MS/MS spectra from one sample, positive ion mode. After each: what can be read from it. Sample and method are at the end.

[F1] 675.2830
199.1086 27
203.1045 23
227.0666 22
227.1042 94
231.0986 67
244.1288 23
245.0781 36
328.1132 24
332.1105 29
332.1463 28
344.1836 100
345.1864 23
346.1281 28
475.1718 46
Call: Likely formula C27H42N6O14 ([M+H]+, ion C27H43N6O14+). Class: Polypeptides. (p = 0.92). RT 110 s.
Peak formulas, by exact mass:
199.1086 C9H15N2O3+
244.1288 C10H18N3O4+

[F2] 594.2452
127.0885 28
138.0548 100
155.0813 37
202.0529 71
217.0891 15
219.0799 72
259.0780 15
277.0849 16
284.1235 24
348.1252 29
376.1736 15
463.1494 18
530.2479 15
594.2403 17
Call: Likely formula C23H39N5O11S ([M+H]+, ion C23H40N5O11S+). (p = 0.90). RT 92 s.
Peak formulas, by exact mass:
138.0548 C7H8NO2+
155.0813 C7H11N2O2+
202.0529 C8H12NO3S+
217.0891 C10H17O3S+
463.1494 C17H27N4O9S+
594.2403 C23H40N5O11S+ (precursor)

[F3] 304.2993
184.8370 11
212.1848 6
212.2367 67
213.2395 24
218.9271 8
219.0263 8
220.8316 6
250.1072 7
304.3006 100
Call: The ion is C21H38N+. Class: Benzene and substituted derivatives. (p = 0.99). RT 357 s.
Peak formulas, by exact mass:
212.2367 C14H30N+ loss of C7H8
304.3006 C21H38N+ (precursor)

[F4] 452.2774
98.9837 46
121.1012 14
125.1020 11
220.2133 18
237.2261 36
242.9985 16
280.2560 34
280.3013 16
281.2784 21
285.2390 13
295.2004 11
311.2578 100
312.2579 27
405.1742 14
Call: Lipid: LPE 16:1 (C21H42NO7P, [M+H]+). RT 337 s.
Peak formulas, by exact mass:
98.9837 H4O4P+
121.1012 C9H13+
280.3013 C19H38N+
311.2578 C19H35O3+

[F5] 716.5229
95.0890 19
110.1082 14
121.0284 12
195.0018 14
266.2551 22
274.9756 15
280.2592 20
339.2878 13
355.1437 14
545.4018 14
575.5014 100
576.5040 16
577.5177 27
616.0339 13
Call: Level 3: PE 34:2 | C39H74NO8P | [M+H]+. RT 471 s.
Peak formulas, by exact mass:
121.0284 C7H5O2+
339.2878 C21H39O3+
355.1437 C21H24O3P+
575.5014 C37H67O4+
577.5177 C37H69O4+

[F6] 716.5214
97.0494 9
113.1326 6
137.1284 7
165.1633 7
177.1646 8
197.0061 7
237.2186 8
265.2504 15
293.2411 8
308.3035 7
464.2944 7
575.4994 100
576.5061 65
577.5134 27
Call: Lipid: PE 34:2 (C39H74NO8P, [M+H]+). RT 478 s.
Peak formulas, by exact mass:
113.1326 C8H17+
165.1633 C12H21+
177.1646 C13H21+

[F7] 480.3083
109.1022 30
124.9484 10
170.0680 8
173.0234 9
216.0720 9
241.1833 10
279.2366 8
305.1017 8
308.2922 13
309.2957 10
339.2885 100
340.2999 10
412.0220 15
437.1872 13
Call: [M+H]+ of LPE 18:1, C23H46NO7P (rule-based lipid annotation). The chain is known only by its carbons and double bonds. RT 368 s.
Peak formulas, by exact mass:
109.1022 C8H13+
339.2885 C21H39O3+

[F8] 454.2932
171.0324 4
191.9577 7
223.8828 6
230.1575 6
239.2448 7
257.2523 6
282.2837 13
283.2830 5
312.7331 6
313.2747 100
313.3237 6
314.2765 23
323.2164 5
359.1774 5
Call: [M+H]+ of LPE 16:0, C21H44NO7P (rule-based lipid annotation). The spectrum gives chain length, not branching or attachment site. RT 359 s.
Peak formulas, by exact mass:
313.2747 C19H37O3+

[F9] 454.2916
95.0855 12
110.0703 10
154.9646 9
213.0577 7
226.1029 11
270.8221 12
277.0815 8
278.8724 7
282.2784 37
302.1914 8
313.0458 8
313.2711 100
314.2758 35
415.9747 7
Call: Fragments are those of a lysophosphatidylethanolamine. Mass fits LPE 16:0, C21H44NO7P, as [M+H]+. The spectrum gives chain length, not branching or attachment site. RT 359 s.
Peak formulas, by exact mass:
95.0855 C7H11+
282.2784 C18H36NO+

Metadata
Organism: Vibrio coralliilyticus
MS platform: maXis
Material: bacterial culture
Setting: 20 °C
Method: C18 reversed phase, ESI positive, maXis Q-TOF
Treatment: monoculture
Title: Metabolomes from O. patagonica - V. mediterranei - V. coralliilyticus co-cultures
